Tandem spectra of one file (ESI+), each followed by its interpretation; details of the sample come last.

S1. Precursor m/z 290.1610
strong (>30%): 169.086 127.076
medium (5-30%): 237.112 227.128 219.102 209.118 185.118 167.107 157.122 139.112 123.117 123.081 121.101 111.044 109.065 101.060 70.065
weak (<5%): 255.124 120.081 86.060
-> Ion C13H24NO6+, likely [M+NH4]+ of C13H20O6; structure open. It comes off at 2.4 min.
Annotated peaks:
  255.124 = C13H19O5+
  237.112 = C13H17O4+
  227.128 = C12H19O4+
  219.102 = C13H15O3+
  209.118 = C12H17O3+
  185.118 = C10H17O3+
  169.086 = C9H13O3+
  167.107 = C10H15O2+
  157.122 = C9H17O2+
  139.112 = C9H15O+
  127.076 = C7H11O2+
  123.117 = C9H15+
  123.081 = C8H11O+
  121.101 = C9H13+
  111.044 = C6H7O2+
  109.065 = C7H9O+
  101.060 = C5H9O2+
Structure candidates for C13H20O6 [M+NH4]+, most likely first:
  5% 6,8-dioxotridecanedioic acid, O=C(O)CCCCC(=O)CC(=O)CCCCC(=O)O
  3% CCC1CC(=O)OC(C)CC(=O)OC(C)CC(=O)O1
  3% CC(C)(CC(=O)CC(=O)CC(C)(C)C(=O)O)C(=O)O (in silico)
  89% not listed

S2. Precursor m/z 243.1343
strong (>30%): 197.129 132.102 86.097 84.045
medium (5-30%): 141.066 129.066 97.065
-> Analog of Pyroglutamylvaline (CC(C)C(NC(=O)C1CCC(=O)N1)C(=O)O); mass difference +14.0157, +CH2. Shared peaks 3, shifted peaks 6. That gives C11H18N2O4 ([M+H]+). Probably one more CH2 (methylated form or homolog); the site is not known. The link is tentative. It comes off at 2.4 min.
Annotated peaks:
  197.129 = C10H17N2O2+
  132.102 = C6H14NO2+
  129.066 = C5H9N2O2+
  86.097 = C5H12N+
  84.045 = C4H6NO+

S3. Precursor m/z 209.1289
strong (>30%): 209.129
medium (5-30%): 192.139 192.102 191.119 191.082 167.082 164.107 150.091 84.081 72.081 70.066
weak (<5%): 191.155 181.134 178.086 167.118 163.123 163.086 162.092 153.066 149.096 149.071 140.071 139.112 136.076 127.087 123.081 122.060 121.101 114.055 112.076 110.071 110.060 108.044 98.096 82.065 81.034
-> Ion formula C11H17N2O2+; adduct and structure open. It comes off at 2.4 min.
Annotated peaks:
  209.129 = C11H17N2O2+ precursor
  192.102 = C11H14NO2+
  191.119 = C11H15N2O+
  181.134 = C10H17N2O+
  178.086 = C10H12NO2+
  167.118 = C9H15N2O+
  167.082 = C8H11N2O2+
  164.107 = C10H14NO+
  163.123 = C10H15N2+
  163.086 = C9H11N2O+
  162.092 = C10H12NO+
  153.066 = C7H9N2O2+
  150.091 = C9H12NO+
  149.096 = C10H13O+
  149.071 = C8H9N2O+
  140.071 = C7H10NO2+
  139.112 = C9H15O+
  136.076 = C8H10NO+
  127.087 = C6H11N2O+
  123.081 = C8H11O+
  122.060 = C7H8NO+
  121.101 = C9H13+
  114.055 = C5H8NO2+
  112.076 = C6H10NO+
  110.060 = C6H8NO+
  108.044 = C6H6NO+
  98.096 = C6H12N+
  84.081 = C5H10N+
  82.065 = C5H8N+
  81.034 = C5H5O+
  72.081 = C4H10N+
  70.066 = C4H8N+

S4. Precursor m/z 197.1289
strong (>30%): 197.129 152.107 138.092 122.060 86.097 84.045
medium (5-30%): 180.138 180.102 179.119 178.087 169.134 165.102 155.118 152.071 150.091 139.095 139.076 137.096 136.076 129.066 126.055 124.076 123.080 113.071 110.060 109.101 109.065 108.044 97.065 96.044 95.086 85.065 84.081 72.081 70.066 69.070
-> Ion formula C10H17N2O2+; adduct and structure open. It comes off at 2.4 min.
Annotated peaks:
  197.129 = C10H17N2O2+ precursor
  180.102 = C10H14NO2+
  179.119 = C10H15N2O+
  169.134 = C9H17N2O+
  165.102 = C9H13N2O+
  155.118 = C8H15N2O+
  152.107 = C9H14NO+
  152.071 = C8H10NO2+
  150.091 = C9H12NO+
  139.076 = C8H11O2+
  138.092 = C8H12NO+
  137.096 = C9H13O+
  136.076 = C8H10NO+
  129.066 = C5H9N2O2+
  126.055 = C6H8NO2+
  124.076 = C7H10NO+
  123.080 = C8H11O+
  122.060 = C7H8NO+
  113.071 = C5H9N2O+
  110.060 = C6H8NO+
  109.101 = C8H13+
  109.065 = C7H9O+
  108.044 = C6H6NO+
  97.065 = C6H9O+
  96.044 = C5H6NO+
  95.086 = C7H11+
  86.097 = C5H12N+
  85.065 = C5H9O+
  84.081 = C5H10N+
  84.045 = C4H6NO+
  72.081 = C4H10N+
  70.066 = C4H8N+
  69.070 = C5H9+

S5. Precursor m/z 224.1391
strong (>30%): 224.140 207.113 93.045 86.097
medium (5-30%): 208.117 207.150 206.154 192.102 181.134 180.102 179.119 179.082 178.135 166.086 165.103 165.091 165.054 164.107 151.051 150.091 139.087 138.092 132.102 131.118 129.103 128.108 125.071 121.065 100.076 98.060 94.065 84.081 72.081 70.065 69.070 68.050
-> Ion C11H18N3O2+, likely [M+H]+ of C11H17N3O2; structure open. It comes off at 2.4 min.
Annotated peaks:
  224.140 = C11H18N3O2+ precursor
  207.113 = C11H15N2O2+
  181.134 = C10H17N2O+
  180.102 = C10H14NO2+
  179.119 = C10H15N2O+
  179.082 = C9H11N2O2+
  178.135 = C10H16N3+
  166.086 = C9H12NO2+
  165.103 = C9H13N2O+
  165.091 = C10H13O2+
  164.107 = C10H14NO+
  151.051 = C7H7N2O2+
  150.091 = C9H12NO+
  139.087 = C7H11N2O+
  138.092 = C8H12NO+
  132.102 = C6H14NO2+
  131.118 = C6H15N2O+
  129.103 = C6H13N2O+
  128.108 = C7H14NO+
  125.071 = C6H9N2O+
  121.065 = C8H9O+
  100.076 = C5H10NO+
  98.060 = C5H8NO+
  94.065 = C6H8N+
  93.045 = C5H5N2+
  86.097 = C5H12N+
  84.081 = C5H10N+
  72.081 = C4H10N+
  70.065 = C4H8N+
  69.070 = C5H9+
  68.050 = C4H6N+

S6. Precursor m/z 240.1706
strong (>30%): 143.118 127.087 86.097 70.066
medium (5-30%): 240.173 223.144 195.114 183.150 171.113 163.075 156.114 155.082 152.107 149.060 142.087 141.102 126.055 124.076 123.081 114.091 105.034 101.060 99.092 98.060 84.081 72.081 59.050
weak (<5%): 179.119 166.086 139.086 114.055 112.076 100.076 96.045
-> Ion formula C12H22N3O2+; adduct and structure open. Class: Carboxylic acids and derivatives. It comes off at 2.5 min.
Annotated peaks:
  240.173 = C12H22N3O2+ precursor
  223.144 = C12H19N2O2+
  195.114 = C10H15N2O2+
  183.150 = C10H19N2O+
  179.119 = C10H15N2O+
  171.113 = C8H15N2O2+
  166.086 = C9H12NO2+
  156.114 = C7H14N3O+
  155.082 = C7H11N2O2+
  152.107 = C9H14NO+
  143.118 = C7H15N2O+
  142.087 = C7H12NO2+
  141.102 = C7H13N2O+
  139.086 = C7H11N2O+
  127.087 = C6H11N2O+
  126.055 = C6H8NO2+
  124.076 = C7H10NO+
  123.081 = C8H11O+
  114.091 = C6H12NO+
  114.055 = C5H8NO2+
  112.076 = C6H10NO+
  105.034 = C7H5O+
  101.060 = C5H9O2+
  100.076 = C5H10NO+
  99.092 = C5H11N2+
  98.060 = C5H8NO+
  96.045 = C5H6NO+
  86.097 = C5H12N+
  84.081 = C5H10N+
  72.081 = C4H10N+
  70.066 = C4H8N+
  59.050 = C3H7O+

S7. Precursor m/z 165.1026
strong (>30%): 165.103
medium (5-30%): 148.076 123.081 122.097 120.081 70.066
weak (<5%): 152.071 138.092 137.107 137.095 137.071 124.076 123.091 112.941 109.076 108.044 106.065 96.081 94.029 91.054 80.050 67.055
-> Ion formula C9H13N2O+; adduct and structure open. It comes off at 2.5 min.
Annotated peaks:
  165.103 = C9H13N2O+ precursor
  148.076 = C9H10NO+
  138.092 = C8H12NO+
  137.107 = C8H13N2+
  137.071 = C7H9N2O+
  124.076 = C7H10NO+
  123.091 = C7H11N2+
  123.081 = C8H11O+
  122.097 = C8H12N+
  120.081 = C8H10N+
  109.076 = C6H9N2+
  108.044 = C6H6NO+
  106.065 = C7H8N+
  96.081 = C6H10N+
  94.029 = C5H4NO+
  91.054 = C7H7+
  80.050 = C5H6N+
  70.066 = C4H8N+
  67.055 = C5H7+

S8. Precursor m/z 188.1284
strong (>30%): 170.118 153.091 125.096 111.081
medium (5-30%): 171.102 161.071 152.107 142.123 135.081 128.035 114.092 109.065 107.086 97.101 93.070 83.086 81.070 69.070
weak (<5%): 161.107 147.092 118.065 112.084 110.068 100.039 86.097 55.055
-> Unknown. It comes off at 2.5 min.

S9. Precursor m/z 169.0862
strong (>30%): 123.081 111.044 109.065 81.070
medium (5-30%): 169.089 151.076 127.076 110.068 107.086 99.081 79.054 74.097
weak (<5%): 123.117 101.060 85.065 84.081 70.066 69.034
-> Ion formula C9H13O3+; adduct and structure open. It comes off at 2.5 min.
Annotated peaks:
  151.076 = C9H11O2+
  127.076 = C7H11O2+
  123.081 = C8H11O+
  111.044 = C6H7O2+
  109.065 = C7H9O+
  107.086 = C8H11+
  101.060 = C5H9O2+
  99.081 = C6H11O+
  85.065 = C5H9O+
  81.070 = C6H9+
  79.054 = C6H7+
  69.034 = C4H5O+

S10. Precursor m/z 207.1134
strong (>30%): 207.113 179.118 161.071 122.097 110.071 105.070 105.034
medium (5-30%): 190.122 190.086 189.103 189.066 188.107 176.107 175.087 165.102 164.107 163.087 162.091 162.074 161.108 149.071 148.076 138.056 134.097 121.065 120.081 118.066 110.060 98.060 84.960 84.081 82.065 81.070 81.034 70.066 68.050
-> Tentative composition C11H15N2O2+. It comes off at 2.5 min.
Annotated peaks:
  207.113 = C11H15N2O2+ precursor
  190.086 = C11H12NO2+
  189.103 = C11H13N2O+
  179.118 = C10H15N2O+
  175.087 = C10H11N2O+
  165.102 = C9H13N2O+
  164.107 = C10H14NO+
  163.087 = C9H11N2O+
  162.091 = C10H12NO+
  161.108 = C10H13N2+
  161.071 = C9H9N2O+
  149.071 = C8H9N2O+
  148.076 = C9H10NO+
  138.056 = C7H8NO2+
  134.097 = C9H12N+
  122.097 = C8H12N+
  121.065 = C8H9O+
  120.081 = C8H10N+
  118.066 = C8H8N+
  110.060 = C6H8NO+
  105.070 = C8H9+
  105.034 = C7H5O+
  98.060 = C5H8NO+
  84.081 = C5H10N+
  82.065 = C5H8N+
  81.070 = C6H9+
  81.034 = C5H5O+
  70.066 = C4H8N+
  68.050 = C4H6N+

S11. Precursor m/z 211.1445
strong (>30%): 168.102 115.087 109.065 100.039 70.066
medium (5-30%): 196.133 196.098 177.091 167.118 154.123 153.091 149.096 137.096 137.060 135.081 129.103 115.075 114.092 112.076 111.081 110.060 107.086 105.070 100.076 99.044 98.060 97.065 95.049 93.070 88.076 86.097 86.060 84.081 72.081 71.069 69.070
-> Tentative composition C11H19N2O2+. It comes off at 2.5 min.
Annotated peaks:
  168.102 = C9H14NO2+
  167.118 = C9H15N2O+
  154.123 = C9H16NO+
  153.091 = C9H13O2+
  149.096 = C10H13O+
  137.096 = C9H13O+
  137.060 = C8H9O2+
  135.081 = C9H11O+
  129.103 = C6H13N2O+
  115.087 = C5H11N2O+
  115.075 = C6H11O2+
  114.092 = C6H12NO+
  112.076 = C6H10NO+
  111.081 = C7H11O+
  110.060 = C6H8NO+
  109.065 = C7H9O+
  107.086 = C8H11+
  105.070 = C8H9+
  100.076 = C5H10NO+
  100.039 = C4H6NO2+
  99.044 = C5H7O2+
  98.060 = C5H8NO+
  97.065 = C6H9O+
  95.049 = C6H7O+
  93.070 = C7H9+
  88.076 = C4H10NO+
  86.097 = C5H12N+
  86.060 = C4H8NO+
  84.081 = C5H10N+
  72.081 = C4H10N+
  70.066 = C4H8N+
  69.070 = C5H9+

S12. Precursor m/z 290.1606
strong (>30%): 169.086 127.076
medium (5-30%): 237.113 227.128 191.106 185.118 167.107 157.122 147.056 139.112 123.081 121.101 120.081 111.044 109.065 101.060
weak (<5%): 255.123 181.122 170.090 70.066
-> Ion formula C13H24NO6+; adduct and structure open. It comes off at 2.5 min.
Annotated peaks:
  255.123 = C13H19O5+
  237.113 = C13H17O4+
  227.128 = C12H19O4+
  191.106 = C12H15O2+
  185.118 = C10H17O3+
  181.122 = C11H17O2+
  169.086 = C9H13O3+
  167.107 = C10H15O2+
  157.122 = C9H17O2+
  139.112 = C9H15O+
  127.076 = C7H11O2+
  123.081 = C8H11O+
  121.101 = C9H13+
  111.044 = C6H7O2+
  109.065 = C7H9O+
  101.060 = C5H9O2+

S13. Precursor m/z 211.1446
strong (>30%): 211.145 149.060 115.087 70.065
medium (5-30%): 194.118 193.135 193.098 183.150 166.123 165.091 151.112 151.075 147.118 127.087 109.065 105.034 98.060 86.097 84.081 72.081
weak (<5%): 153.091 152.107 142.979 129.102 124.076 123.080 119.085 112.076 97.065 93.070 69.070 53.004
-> Ion C11H19N2O2+, likely [M+H]+ of C11H18N2O2; structure open. It comes off at 2.5 min.
Annotated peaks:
  211.145 = C11H19N2O2+ precursor
  194.118 = C11H16NO2+
  183.150 = C10H19N2O+
  166.123 = C10H16NO+
  165.091 = C10H13O2+
  153.091 = C9H13O2+
  152.107 = C9H14NO+
  151.112 = C10H15O+
  151.075 = C9H11O2+
  129.102 = C6H13N2O+
  127.087 = C6H11N2O+
  124.076 = C7H10NO+
  123.080 = C8H11O+
  119.085 = C9H11+
  115.087 = C5H11N2O+
  112.076 = C6H10NO+
  109.065 = C7H9O+
  105.034 = C7H5O+
  98.060 = C5H8NO+
  97.065 = C6H9O+
  93.070 = C7H9+
  86.097 = C5H12N+
  84.081 = C5H10N+
  72.081 = C4H10N+
  70.065 = C4H8N+
  69.070 = C5H9+
Structure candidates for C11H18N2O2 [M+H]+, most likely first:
  29% Cyclo(proline-leucine), CC(C)CC1NC(=O)C2CCCN2C1=O
  71% not listed

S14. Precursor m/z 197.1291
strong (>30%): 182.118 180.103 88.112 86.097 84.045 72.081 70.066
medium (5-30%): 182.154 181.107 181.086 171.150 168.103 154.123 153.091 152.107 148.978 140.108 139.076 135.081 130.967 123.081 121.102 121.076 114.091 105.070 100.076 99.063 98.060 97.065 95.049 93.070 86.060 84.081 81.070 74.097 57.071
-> Tentative composition C10H17N2O2+. It comes off at 2.5 min.
Annotated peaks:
  180.103 = C10H14NO2+
  168.103 = C9H14NO2+
  154.123 = C9H16NO+
  153.091 = C9H13O2+
  152.107 = C9H14NO+
  140.108 = C8H14NO+
  139.076 = C8H11O2+
  135.081 = C9H11O+
  123.081 = C8H11O+
  121.102 = C9H13+
  121.076 = C7H9N2+
  114.091 = C6H12NO+
  105.070 = C8H9+
  100.076 = C5H10NO+
  98.060 = C5H8NO+
  97.065 = C6H9O+
  95.049 = C6H7O+
  93.070 = C7H9+
  88.112 = C5H14N+
  86.097 = C5H12N+
  86.060 = C4H8NO+
  84.081 = C5H10N+
  84.045 = C4H6NO+
  81.070 = C6H9+
  74.097 = C4H12N+
  72.081 = C4H10N+
  70.066 = C4H8N+
  57.071 = C4H9+

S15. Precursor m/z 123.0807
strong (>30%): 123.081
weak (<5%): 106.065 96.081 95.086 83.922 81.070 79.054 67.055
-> Ion C8H11O+, likely [M+H]+ of C8H10O; structure open. It comes off at 2.5 min.
Annotated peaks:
  123.081 = C8H11O+ precursor
  95.086 = C7H11+
  81.070 = C6H9+
  79.054 = C6H7+
  67.055 = C5H7+

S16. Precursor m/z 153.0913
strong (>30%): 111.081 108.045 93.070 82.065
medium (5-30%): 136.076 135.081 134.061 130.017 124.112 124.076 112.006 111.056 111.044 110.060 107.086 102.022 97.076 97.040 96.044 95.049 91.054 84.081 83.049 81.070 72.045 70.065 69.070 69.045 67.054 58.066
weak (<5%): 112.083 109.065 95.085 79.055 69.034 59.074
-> Ion formula C9H13O2+; adduct and structure open. It comes off at 2.5 min.
Annotated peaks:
  135.081 = C9H11O+
  111.081 = C7H11O+
  111.044 = C6H7O2+
  109.065 = C7H9O+
  107.086 = C8H11+
  95.085 = C7H11+
  95.049 = C6H7O+
  93.070 = C7H9+
  91.054 = C7H7+
  83.049 = C5H7O+
  81.070 = C6H9+
  79.055 = C6H7+
  69.070 = C5H9+
  69.034 = C4H5O+
  67.054 = C5H7+

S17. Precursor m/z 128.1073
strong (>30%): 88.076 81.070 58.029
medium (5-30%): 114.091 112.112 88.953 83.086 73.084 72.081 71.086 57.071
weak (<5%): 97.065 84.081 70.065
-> Ion formula C7H14NO+; adduct and structure open. It comes off at 2.6 min.
Annotated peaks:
  114.091 = C6H12NO+
  97.065 = C6H9O+
  88.076 = C4H10NO+
  84.081 = C5H10N+
  83.086 = C6H11+
  81.070 = C6H9+
  72.081 = C4H10N+
  71.086 = C5H11+
  70.065 = C4H8N+
  58.029 = C2H4NO+
  57.071 = C4H9+

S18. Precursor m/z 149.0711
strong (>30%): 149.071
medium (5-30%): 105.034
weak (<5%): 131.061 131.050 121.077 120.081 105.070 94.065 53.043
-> Ion C8H9N2O+, likely [M+H]+ of C8H8N2O; structure open. It comes off at 2.6 min.
Annotated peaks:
  149.071 = C8H9N2O+ precursor
  131.061 = C8H7N2+
  121.077 = C7H9N2+
  105.034 = C7H5O+
  94.065 = C6H8N+

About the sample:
Sample origin: Homo sapiens
Instrument: Q Exactive
Material: tooth crown (enamel and dentin)
Method: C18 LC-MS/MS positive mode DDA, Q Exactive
Treatment: hydrogen peroxide bleaching
Study: phase 3 300 human teeth samples
